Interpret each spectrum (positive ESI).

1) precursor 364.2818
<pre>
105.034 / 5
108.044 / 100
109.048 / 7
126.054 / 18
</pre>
C22H38NO3+; most likely C22H37NO3 as [M+H]+. No structure assigned. Eluted at 1854 s.
Assigned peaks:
- 105.034 C7H5O+
- 108.044 C6H6NO+
- 126.054 C6H8NO2+

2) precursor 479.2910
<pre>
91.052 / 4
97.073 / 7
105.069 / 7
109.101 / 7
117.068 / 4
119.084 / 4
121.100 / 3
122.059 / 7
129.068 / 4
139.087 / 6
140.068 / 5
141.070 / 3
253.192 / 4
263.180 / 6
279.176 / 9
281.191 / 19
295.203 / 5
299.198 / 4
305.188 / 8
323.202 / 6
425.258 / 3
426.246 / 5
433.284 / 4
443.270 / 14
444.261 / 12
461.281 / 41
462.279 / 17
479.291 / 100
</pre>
Ion formula C29H39N2O4+; adduct and structure open. Eluted at 1612 s.
Assigned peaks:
- 105.069 C8H9+
- 109.101 C8H13+
- 119.084 C9H11+
- 121.100 C9H13+
- 122.059 C7H8NO+
- 129.068 C10H9+
- 139.087 C7H11N2O+
- 140.068 C7H10NO2+
- 141.070 C11H9+
- 263.180 C20H23+
- 279.176 C20H23O+
- 281.191 C20H25O+
- 305.188 C22H25O+
- 323.202 C22H27O2+
- 425.258 C29H33N2O+
- 433.284 C28H37N2O2+
- 443.270 C29H35N2O2+
- 461.281 C29H37N2O3+
- 479.291 C29H39N2O4+ precursor

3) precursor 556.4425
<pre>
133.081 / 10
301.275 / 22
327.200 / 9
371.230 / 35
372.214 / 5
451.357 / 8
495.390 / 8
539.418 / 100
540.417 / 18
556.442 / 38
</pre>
Ion formula C28H62NO9+; adduct and structure open. Eluted at 1628 s.
Assigned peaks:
- 327.200 C14H31O8+
- 451.357 C24H51O7+
- 495.390 C26H55O8+
- 539.418 C28H59O9+
- 556.442 C28H62NO9+ precursor

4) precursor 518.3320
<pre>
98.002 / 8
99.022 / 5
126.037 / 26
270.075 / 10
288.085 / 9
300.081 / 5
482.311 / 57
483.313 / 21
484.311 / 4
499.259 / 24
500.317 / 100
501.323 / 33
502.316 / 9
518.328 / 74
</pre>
C30H48NO4S+; most likely C30H47NO4S as [M+H]+. No structure assigned. Eluted at 1489 s.
Assigned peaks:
- 126.037 C6H8NS+
- 482.311 C30H44NO2S+
- 500.317 C30H46NO3S+
- 518.328 C30H48NO4S+ precursor

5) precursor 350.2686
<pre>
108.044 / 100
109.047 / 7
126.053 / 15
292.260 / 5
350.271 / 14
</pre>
C21H36NO3+; most likely C21H35NO3 as [M+H]+. No structure assigned. Eluted at 1766 s.
Assigned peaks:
- 108.044 C6H6NO+
- 292.260 C19H34NO+
- 350.271 C21H36NO3+ precursor
Candidates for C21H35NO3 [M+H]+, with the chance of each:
- 0.12 N-(3,4-dihydroxyphenyl)-13-methyltetradecanamide, CC(C)CCCCCCCCCCCC(=O)Nc1ccc(O)c(O)c1
- 0.88 not listed

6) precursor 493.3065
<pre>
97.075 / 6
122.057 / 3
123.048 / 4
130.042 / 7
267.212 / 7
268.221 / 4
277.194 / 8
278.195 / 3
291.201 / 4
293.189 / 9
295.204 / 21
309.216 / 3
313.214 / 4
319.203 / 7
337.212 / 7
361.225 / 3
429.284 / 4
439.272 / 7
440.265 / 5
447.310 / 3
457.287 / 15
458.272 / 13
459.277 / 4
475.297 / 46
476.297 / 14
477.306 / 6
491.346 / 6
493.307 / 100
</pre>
Best ion formula, uncertain: C30H41N2O4+. Eluted at 1721 s.
Assigned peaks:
- 97.075 C5H9N2+
- 267.212 C20H27+
- 277.194 C21H25+
- 293.189 C21H25O+
- 295.204 C21H27O+
- 309.216 C17H29N2O3+
- 361.225 C24H29N2O+
- 439.272 C30H35N2O+
- 457.287 C30H37N2O2+
- 475.297 C30H39N2O3+
- 493.307 C30H41N2O4+ precursor

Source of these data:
Sample origin: Bacillus subtilis
Mass spectrometer: micrOTOF-Q II
Preparation in this study: Cultures in A1 liquid medium extracted with ethyl acetate; reverse phase C18 LC-MS on micrOTOF-Q II, electrospray positive mode.
Study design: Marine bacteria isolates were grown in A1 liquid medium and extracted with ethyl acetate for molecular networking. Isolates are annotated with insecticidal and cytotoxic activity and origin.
Insecticidal activity class: C
Medium: A1 liquid medium
Extract: ethyl acetate
Method: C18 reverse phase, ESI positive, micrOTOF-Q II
Material: bacterial culture extract
Study: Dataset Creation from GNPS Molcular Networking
